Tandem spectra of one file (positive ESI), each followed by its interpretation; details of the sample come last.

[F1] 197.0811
Mz 95.0857 Int 354 C7H11+ (loss of C3H2O4), Mz 105.0701 Int 223 C8H9+ (loss of C2H4O4), Mz 107.0857 Int 240 C8H11+ (loss of C2H2O4), Mz 109.0650 Int 181 C7H9O+ (loss of C3H4O3), Mz 109.1014 Int 182 C8H13+ (loss of C2O4), Mz 133.0651 Int 412 C9H9O+ (loss of CH2O2 + H2O), Mz 151.0757 Int 251 C9H11O2+ (loss of CH2O2), Mz 151.1485 Int 258, Mz 179.0706 Int 426 C10H11O3+ (loss of H2O), Mz 197.0812 Int 1000 C10H13O4+ (precursor).
Annotation: Ion formula C10H13O4+; adduct and structure open. tR 194 s.

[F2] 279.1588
Mz 57.0704 Int 516 C4H9+, Mz 163.0756 Int 70 C10H11O2+ (loss of C6H12O2), Mz 167.1069 Int 69 C10H15O2+ (loss of C6H8O2), Mz 193.0863 Int 260 C11H13O3+ (loss of C5H10O), Mz 205.0863 Int 100 C12H13O3+ (loss of C4H10O), Mz 219.1380 Int 110 C14H19O2+ (loss of C2H4O2), Mz 221.1177 Int 1000 C13H17O3+ (loss of C3H6O), Mz 223.0970 Int 619 C12H15O4+ (loss of C4H8), Mz 237.1488 Int 457 C14H21O3+ (loss of C2H2O), Mz 279.1588 Int 466 C16H23O4+ (precursor).
Annotation: Ion formula C16H23O4+; adduct and structure open. tR 195 s.

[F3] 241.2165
Mz 69.0703 Int 346 C5H9+ (loss of C10H20O2), Mz 83.0857 Int 505 C6H11+ (loss of C9H18O2), Mz 95.0857 Int 598 C7H11+ (loss of C8H18O2), Mz 99.0806 Int 583 C6H11O+ (loss of C9H18O), Mz 107.0857 Int 234 C8H11+ (loss of C7H18O2), Mz 109.1014 Int 1000 C8H13+ (loss of C7H16O2), Mz 121.1013 Int 547 C9H13+ (loss of C6H16O2), Mz 123.1170 Int 362 C9H15+ (loss of C6H14O2), Mz 135.1171 Int 274, Mz 149.1328 Int 312.
Annotation: Ion C15H29O2+, likely [M+H]+ of C15H28O2; structure open. tR 195 s.

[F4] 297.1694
Mz 57.0704 Int 729 C4H9+, Mz 95.0857 Int 130 C7H11+, Mz 133.0650 Int 741 C9H9O+ (loss of C7H16O4), Mz 167.1068 Int 111 C10H15O2+ (loss of C6H10O3), Mz 193.0861 Int 246 C11H13O3+ (loss of C5H12O2), Mz 219.1384 Int 191 C14H19O2+ (loss of C2H6O3), Mz 221.1178 Int 1000 C13H17O3+ (loss of C3H8O2), Mz 223.0970 Int 669 C12H15O4+ (loss of C4H10O), Mz 237.1489 Int 438 C14H21O3+ (loss of C2H4O2), Mz 279.1592 Int 804 C16H23O4+ (loss of H2O).
Annotation: Ion formula C16H25O5+; adduct and structure open. tR 195 s.

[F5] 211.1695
Mz 55.0548 Int 276 C4H7+ (loss of C9H16O2), Mz 67.0546 Int 362 C5H7+ (loss of C8H16O2), Mz 69.0703 Int 336 C5H9+ (loss of C8H14O2), Mz 81.0702 Int 524 C6H9+ (loss of C7H14O2), Mz 83.0857 Int 377 C6H11+ (loss of C7H12O2), Mz 95.0857 Int 1000 C7H11+ (loss of C6H12O2), Mz 109.1014 Int 637 C8H13+ (loss of C5H10O2), Mz 133.1014 Int 275 C10H13+ (loss of C3H10O2), Mz 175.1486 Int 490 C13H19+ (loss of 2 H2O), Mz 193.1593 Int 255 C13H21O+ (loss of H2O).
Annotation: Ion formula C13H23O2+; adduct and structure open. tR 196 s.

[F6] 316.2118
Mz 57.0704 Int 421 C4H9+, Mz 88.0760 Int 438, Mz 137.0963 Int 784 C9H13O+ (loss of C7H17NO4), Mz 139.0754 Int 289 C8H11O2+ (loss of C8H19NO3), Mz 161.0926 Int 297, Mz 179.1073 Int 499, Mz 209.1536 Int 366 C13H21O2+ (loss of C3H9NO3), Mz 225.1128 Int 644, Mz 255.1594 Int 1000 C14H23O4+ (loss of C2H7NO), Mz 281.1751 Int 545 C16H25O4+ (loss of H2O + NH3).
Annotation: Ion formula C16H30NO5+; adduct and structure open. tR 196 s.

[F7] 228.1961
Mz 67.0546 Int 303 C5H7+ (loss of C8H19NO2), Mz 69.0703 Int 208 C5H9+ (loss of C8H17NO2), Mz 81.0701 Int 425 C6H9+ (loss of C7H17NO2), Mz 83.0857 Int 411 C6H11+ (loss of C7H15NO2), Mz 95.0856 Int 1000 C7H11+ (loss of C6H15NO2), Mz 97.1013 Int 289 C7H13+ (loss of C6H13NO2), Mz 109.1013 Int 619 C8H13+ (loss of C5H13NO2), Mz 133.1013 Int 188 C10H13+ (loss of C3H13NO2), Mz 175.1484 Int 600 C13H19+ (loss of 2 H2O + NH3), Mz 193.1589 Int 253 C13H21O+ (loss of H2O + NH3).
Annotation: Ion formula C13H26NO2+; adduct and structure open. Likely class: Fatty Acyls. tR 198 s.

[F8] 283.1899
Mz 57.0704 Int 1000 C4H9+, Mz 95.0855 Int 291 C7H11+ (loss of C9H16O4), Mz 109.1013 Int 225 C8H13+ (loss of C8H14O4), Mz 121.1013 Int 234 C9H13+ (loss of C7H14O4), Mz 167.1074 Int 309 C10H15O2+ (loss of C6H12O2), Mz 181.1226 Int 372 C11H17O2+ (loss of C5H10O2), Mz 209.1178 Int 250 C12H17O3+ (loss of C4H10O), Mz 227.1287 Int 301 C12H19O4+ (loss of C4H8), Mz 265.1789 Int 316 C16H25O3+ (loss of H2O), Mz 283.1883 Int 334 C16H27O4+ (precursor).
Annotation: Ion C16H27O4+, likely [M+H]+ of C16H26O4; structure open. tR 199 s.

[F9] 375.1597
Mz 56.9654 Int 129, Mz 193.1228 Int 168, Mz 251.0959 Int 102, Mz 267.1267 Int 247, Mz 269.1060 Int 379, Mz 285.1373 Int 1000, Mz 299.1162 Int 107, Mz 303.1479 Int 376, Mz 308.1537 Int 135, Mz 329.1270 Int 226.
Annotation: Unknown. tR 203 s.

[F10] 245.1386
Mz 57.0705 Int 69 C4H9+ (loss of C8H12O5), Mz 81.0702 Int 66 C6H9+ (loss of C6H12O5), Mz 83.0494 Int 800 C5H7O+ (loss of C7H14O4), Mz 95.0857 Int 63 C7H11+ (loss of C5H10O5), Mz 111.0443 Int 89 C6H7O2+ (loss of C6H14O3), Mz 129.0548 Int 245 C6H9O3+ (loss of C6H12O2), Mz 143.0706 Int 278 C7H11O3+ (loss of C5H10O2), Mz 163.1485 Int 114, Mz 185.1176 Int 1000 C10H17O3+ (loss of C2H4O2), Mz 203.1466 Int 95.
Annotation: Ion C12H21O5+, likely [M+H]+ of C12H20O5; structure open. tR 204 s.

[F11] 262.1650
Mz 57.0704 Int 173 C4H9+, Mz 83.0493 Int 538 C5H7O+ (loss of C7H17NO4), Mz 129.0549 Int 217 C6H9O3+ (loss of C6H15NO2), Mz 143.0706 Int 798 C7H11O3+ (loss of C5H13NO2), Mz 177.0910 Int 202 C11H13O2+ (loss of CH11NO3), Mz 185.1175 Int 1000 C10H17O3+ (loss of C2H7NO2), Mz 217.0753 Int 89, Mz 220.1338 Int 116, Mz 220.1702 Int 183, Mz 245.1389 Int 93 C12H21O5+ (loss of NH3).
Annotation: Ion C12H24NO5+, likely [M+NH4]+ of C12H20O5; structure open. tR 204 s.

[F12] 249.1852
Mz 57.0704 Int 1000 C4H9+ (loss of C12H16O2), Mz 137.0599 Int 319 C8H9O2+ (loss of C8H16), Mz 151.0757 Int 214 C9H11O2+ (loss of C7H14), Mz 166.1230 Int 151, Mz 175.1121 Int 156 C12H15O+ (loss of C4H10O), Mz 193.1227 Int 157 C12H17O2+ (loss of C4H8), Mz 203.1465 Int 109, Mz 207.1384 Int 470 C13H19O2+ (loss of C3H6), Mz 208.1331 Int 233, Mz 249.1850 Int 254 C16H25O2+ (precursor).
Annotation: Ion C16H25O2+, likely [M+H]+ of C16H24O2; structure open. tR 204 s.

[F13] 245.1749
Mz 81.0701 Int 246 C6H9+ (loss of C7H16O4), Mz 83.0494 Int 913 C5H7O+ (loss of C8H18O3), Mz 83.0858 Int 326 C6H11+ (loss of C7H14O4), Mz 95.0855 Int 271 C7H11+ (loss of C6H14O4), Mz 97.1013 Int 257 C7H13+ (loss of C6H12O4), Mz 143.0705 Int 1000 C7H11O3+ (loss of C6H14O), Mz 163.1484 Int 480 C12H19+ (loss of CH6O4), Mz 185.1176 Int 310 C10H17O3+ (loss of C3H8O), Mz 203.1465 Int 458, Mz 245.1750 Int 495 C13H25O4+ (precursor).
Annotation: Ion C13H25O4+, likely [M+H]+ of C13H24O4; structure open. tR 205 s.

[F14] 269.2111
Mz 57.0704 Int 1000 C4H9+, Mz 81.0702 Int 309 C6H9+ (loss of C10H20O3), Mz 95.0857 Int 432 C7H11+ (loss of C9H18O3), Mz 107.0857 Int 262 C8H11+ (loss of C8H18O3), Mz 109.1014 Int 360 C8H13+ (loss of C8H16O3), Mz 121.1012 Int 255 C9H13+ (loss of C7H16O3), Mz 167.1070 Int 291 C10H15O2+ (loss of C6H14O), Mz 195.1019 Int 605, Mz 251.2005 Int 420 C16H27O2+ (loss of H2O), Mz 269.2106 Int 279 C16H29O3+ (precursor).
Annotation: Ion formula C16H29O3+; adduct and structure open. tR 205 s.

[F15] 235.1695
Mz 57.0704 Int 817 C4H9+ (loss of C11H14O2), Mz 83.0494 Int 1000 C5H7O+ (loss of C10H16O), Mz 111.0806 Int 278 C7H11O+ (loss of C8H12O), Mz 149.1327 Int 329 C11H17+ (loss of C4H6O2), Mz 151.1120 Int 513 C10H15O+ (loss of C5H8O), Mz 165.0914 Int 185 C10H13O2+ (loss of C5H10), Mz 179.1069 Int 634 C11H15O2+ (loss of C4H8), Mz 207.1744 Int 231 C14H23O+ (loss of CO), Mz 217.1593 Int 188 C15H21O+ (loss of H2O), Mz 235.1694 Int 702 C15H23O2+ (precursor).
Annotation: Ion formula C15H23O2+; adduct and structure open. tR 207 s.

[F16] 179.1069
Mz 81.0701 Int 211 C6H9+ (loss of C5H6O2), Mz 95.0856 Int 125 C7H11+ (loss of C4H4O2), Mz 109.0649 Int 125 C7H9O+ (loss of C4H6O), Mz 123.0806 Int 231 C8H11O+ (loss of C3H4O), Mz 123.1169 Int 220 C9H15+ (loss of C2O2), Mz 137.0599 Int 458 C8H9O2+ (loss of C3H6), Mz 151.0756 Int 1000 C9H11O2+ (loss of C2H4), Mz 151.1118 Int 195 C10H15O+ (loss of CO), Mz 161.0963 Int 143 C11H13O+ (loss of H2O), Mz 179.1068 Int 423 C11H15O2+ (precursor).
Annotation: Ion formula C11H15O2+; adduct and structure open. May be an in-source fragment of F15. tR 207 s.

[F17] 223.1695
Mz 81.0701 Int 647 C6H9+ (loss of C8H14O2), Mz 93.0700 Int 663 C7H9+ (loss of C7H14O2), Mz 95.0857 Int 730 C7H11+ (loss of C7H12O2), Mz 107.0857 Int 614 C8H11+ (loss of C6H12O2), Mz 121.1013 Int 832 C9H13+ (loss of C5H10O2), Mz 155.9752 Int 637, Mz 163.1485 Int 586 C12H19+ (loss of C2H4O2), Mz 177.1640 Int 644 C13H21+ (loss of CH2O2), Mz 205.1591 Int 592 C14H21O+ (loss of H2O), Mz 223.1701 Int 1000 C14H23O2+ (precursor).
Annotation: Ion formula C14H23O2+; adduct and structure open. tR 209 s.

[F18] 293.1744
Mz 57.0704 Int 269 C4H9+, Mz 111.0806 Int 156 C7H11O+ (loss of C10H14O3), Mz 153.0913 Int 155 C9H13O2+ (loss of C8H12O2), Mz 181.1225 Int 156 C11H17O2+ (loss of C6H8O2), Mz 233.1542 Int 137 C15H21O2+ (loss of C2H4O2), Mz 237.1124 Int 613 C13H17O4+ (loss of C4H8), Mz 247.1694 Int 269 C16H23O2+ (loss of CH2O2), Mz 275.1644 Int 1000 C17H23O3+ (loss of H2O), Mz 276.1676 Int 102, Mz 293.1751 Int 789 C17H25O4+ (precursor).
Annotation: Ion C17H25O4+, likely [M+H]+ of C17H24O4; structure open. tR 209 s.

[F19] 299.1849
Mz 57.0704 Int 869 C4H9+, Mz 155.1069 Int 185 C9H15O2+ (loss of C7H12O3), Mz 169.1224 Int 195 C10H17O2+ (loss of C6H10O3), Mz 207.1017 Int 235, Mz 209.1538 Int 140 C13H21O2+ (loss of C3H6O3), Mz 221.1539 Int 252 C14H21O2+ (loss of C2H6O3), Mz 225.1126 Int 170 C12H17O4+ (loss of C4H10O), Mz 237.1487 Int 1000 C14H21O3+ (loss of C2H6O2), Mz 263.1640 Int 164 C16H23O3+ (loss of 2 H2O), Mz 281.1744 Int 244 C16H25O4+ (loss of H2O).
Annotation: Best ion formula, uncertain: C16H27O5+. tR 210 s.

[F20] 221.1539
Mz 57.0704 Int 134 C4H9+ (loss of C10H12O2), Mz 83.0493 Int 113 C5H7O+ (loss of C9H14O), Mz 137.0963 Int 40 C9H13O+ (loss of C5H8O), Mz 147.0329 Int 57, Mz 165.0912 Int 733 C10H13O2+ (loss of C4H8), Mz 169.0698 Int 50, Mz 175.1118 Int 43 C12H15O+ (loss of C2H6O), Mz 178.0752 Int 299, Mz 187.0806 Int 42, Mz 221.1541 Int 1000 C14H21O2+ (precursor).
Annotation: Ion C14H21O2+, likely [M+H]+ of C14H20O2; structure open. tR 211 s.

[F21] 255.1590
Mz 57.0703 Int 712 C4H9+ (loss of C10H14O4), Mz 125.0234 Int 297 C6H5O3+ (loss of C8H18O), Mz 125.0961 Int 57 C8H13O+ (loss of C6H10O3), Mz 143.0340 Int 164 C6H7O4+ (loss of C8H16), Mz 153.0911 Int 131 C9H13O2+ (loss of C5H10O2), Mz 167.1431 Int 73 C11H19O+ (loss of C3H4O3), Mz 181.0860 Int 794 C10H13O3+ (loss of C4H10O), Mz 199.0965 Int 1000 C10H15O4+ (loss of C4H8), Mz 237.1485 Int 75 C14H21O3+ (loss of H2O), Mz 255.1590 Int 196 C14H23O4+ (precursor).
Annotation: Ion C14H23O4+, likely [M+H]+ of C14H22O4; structure open. tR 212 s.
Ranked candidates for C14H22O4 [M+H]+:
0.04 ditert-butyl (2Z,4E)-hexa-2,4-dienedioate, CC(C)(C)OC(=O)C=CC=CC(=O)OC(C)(C)C
0.04 2,4-ditert-butylhexa-2,4-dienedioic acid, CC(C)(C)C(=CC(=O)O)C=C(C(=O)O)C(C)(C)C
0.04 CC(C)COC(=O)C=CC=CC(=O)OCC(C)C (in silico)
0.88 something else

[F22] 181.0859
Mz 55.0547 Int 96 C4H7+ (loss of C6H6O3), Mz 57.0704 Int 151 C4H9+ (loss of C6H4O3), Mz 111.0442 Int 92 C6H7O2+ (loss of C4H6O), Mz 125.0234 Int 300 C6H5O3+ (loss of C4H8), Mz 126.0316 Int 78, Mz 135.0805 Int 153 C9H11O+ (loss of CH2O2), Mz 139.0391 Int 1000 C7H7O3+ (loss of C3H6), Mz 153.0911 Int 89 C9H13O2+ (loss of CO), Mz 163.0755 Int 631 C10H11O2+ (loss of H2O), Mz 181.0862 Int 679 C10H13O3+ (precursor).
Annotation: Ion formula C10H13O3+; adduct and structure open. May be an in-source fragment of F21. tR 212 s.

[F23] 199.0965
Mz 57.0704 Int 595 C4H9+ (loss of C6H6O4), Mz 74.0967 Int 39, Mz 97.0285 Int 77 C5H5O2+ (loss of C5H10O2), Mz 125.0235 Int 786 C6H5O3+ (loss of C4H10O), Mz 125.0962 Int 187 C8H13O+ (loss of C2H2O3), Mz 143.0340 Int 139 C6H7O4+ (loss of C4H8), Mz 153.0912 Int 347 C9H13O2+ (loss of CH2O2), Mz 181.0861 Int 1000 C10H13O3+ (loss of H2O), Mz 182.0894 Int 48, Mz 199.0966 Int 227 C10H15O4+ (precursor).
Annotation: Ion formula C10H15O4+; adduct and structure open. May be an in-source fragment of F21. tR 212 s.

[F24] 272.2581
Mz 57.0704 Int 132 C4H9+, Mz 95.0858 Int 116 C7H11+ (loss of C9H23NO2), Mz 100.0759 Int 141 C5H10NO+ (loss of C11H24O), Mz 139.0755 Int 84, Mz 195.1378 Int 102, Mz 199.0966 Int 502, Mz 231.1359 Int 224, Mz 254.2479 Int 1000 C16H32NO+ (loss of H2O), Mz 255.2509 Int 119, Mz 272.2606 Int 385 C16H34NO2+ (precursor).
Annotation: Ion C16H34NO2+, likely [M+H]+ of C16H33NO2; structure open. tR 216 s.

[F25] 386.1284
Mz 88.0758 Int 46, Mz 106.0651 Int 55 C7H8N+, Mz 108.0445 Int 53 C6H6NO+, Mz 156.0115 Int 108 C6H6NO2S+, Mz 229.1086 Int 484 C12H13N4O+ (loss of C6H7NO2S), Mz 230.1162 Int 240 C12H14N4O+•, Mz 231.1241 Int 255 C12H15N4O+ (loss of C6H5NO2S), Mz 293.0703 Int 69 C12H13N4O3S+ (loss of C6H7N), Mz 320.1498 Int 50, Mz 386.1287 Int 1000 C18H20N5O3S+ (precursor).
Annotation: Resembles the [M+H]+ spectrum of Sulfapyrazole (Cc1cc(NS(=O)(=O)c2ccc(N)cc2)n(-c2ccccc2)n1, m/z 329.1067); the precursor differs by +C2H3NO. 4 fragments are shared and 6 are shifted. Formula C18H19N5O3S, [M+H]+. The link is tentative. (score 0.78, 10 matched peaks). tR 216 s.

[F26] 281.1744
Mz 57.0704 Int 128 C4H9+, Mz 109.1012 Int 63 C8H13+ (loss of C8H12O4), Mz 165.0912 Int 224 C10H13O2+ (loss of C6H12O2), Mz 167.1068 Int 267 C10H15O2+ (loss of C6H10O2), Mz 195.1017 Int 224 C11H15O3+ (loss of C5H10O), Mz 205.1225 Int 124 C13H17O2+ (loss of C3H8O2), Mz 207.1017 Int 163 C12H15O3+ (loss of C4H10O), Mz 221.1539 Int 1000 C14H21O2+ (loss of C2H4O2), Mz 222.1572 Int 79, Mz 281.1745 Int 136 C16H25O4+ (precursor).
Annotation: Ion formula C16H25O4+; adduct and structure open. tR 217 s.

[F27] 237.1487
Mz 57.0704 Int 1000 C4H9+ (loss of C10H12O3), Mz 111.0441 Int 204 C6H7O2+ (loss of C8H14O), Mz 121.1014 Int 102 C9H13+ (loss of C5H8O3), Mz 135.0806 Int 103 C9H11O+ (loss of C5H10O2), Mz 153.0549 Int 221 C8H9O3+ (loss of C6H12), Mz 153.0911 Int 158 C9H13O2+ (loss of C5H8O), Mz 163.0585 Int 124, Mz 191.1069 Int 155 C12H15O2+ (loss of C2H6O), Mz 209.1175 Int 902 C12H17O3+ (loss of C2H4), Mz 237.1499 Int 408 C14H21O3+ (precursor).
Annotation: Ion formula C14H21O3+; adduct and structure open. tR 217 s.

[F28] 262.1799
Mz 57.0704 Int 278 C4H9+, Mz 150.0551 Int 224 C8H8NO2+ (loss of C8H16), Mz 175.1118 Int 115 C12H15O+ (loss of C4H9NO), Mz 189.0911 Int 174 C12H13O2+ (loss of C4H11N), Mz 189.1639 Int 312 C14H21+ (loss of C2H3NO2), Mz 206.1178 Int 803 C12H16NO2+ (loss of C4H8), Mz 217.1596 Int 403 C15H21O+ (loss of CH3NO), Mz 234.1853 Int 521 C15H24NO+ (loss of CO), Mz 245.1537 Int 360 C16H21O2+ (loss of NH3), Mz 262.1801 Int 1000 C16H24NO2+ (precursor).
Annotation: Ion formula C16H24NO2+; adduct and structure open. tR 218 s.

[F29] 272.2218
Mz 57.0704 Int 1000 C4H9+, Mz 95.0856 Int 383 C7H11+ (loss of C8H19NO3), Mz 109.1013 Int 324 C8H13+ (loss of C7H17NO3), Mz 121.1013 Int 232 C9H13+ (loss of C6H17NO3), Mz 167.0702 Int 207, Mz 191.1797 Int 320 C14H23+ (loss of CH7NO3), Mz 219.1749 Int 214 C15H23O+ (loss of 2 H2O + NH3), Mz 237.1850 Int 851 C15H25O2+ (loss of H2O + NH3), Mz 254.2476 Int 324, Mz 255.1955 Int 285 C15H27O3+ (loss of NH3).
Annotation: Ion formula C15H30NO3+; adduct and structure open. tR 220 s.

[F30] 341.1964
Mz 57.0704 Int 314 C4H9+, Mz 71.0495 Int 169 C4H7O+, Mz 83.0494 Int 166 C5H7O+, Mz 101.0599 Int 168 C5H9O2+, Mz 107.0493 Int 495 C7H7O+, Mz 149.0600 Int 500 C9H9O2+ (loss of C9H20O4), Mz 163.1120 Int 336 C11H15O+ (loss of C7H14O5), Mz 267.1227 Int 1000 C14H19O5+ (loss of C4H10O), Mz 295.1901 Int 255 C17H27O4+ (loss of CH2O2), Mz 323.1857 Int 157 C18H27O5+ (loss of H2O).
Annotation: Ion formula C18H29O6+; adduct and structure open. Likely class: Benzene and substituted derivatives. tR 220 s.

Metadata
Source given for the study: environmental samples
Mass spectrometer: Q Exactive
Preparation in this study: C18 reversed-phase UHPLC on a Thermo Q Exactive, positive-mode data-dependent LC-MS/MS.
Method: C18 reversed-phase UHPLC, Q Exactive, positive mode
Project: EMP 500 Metabolomics
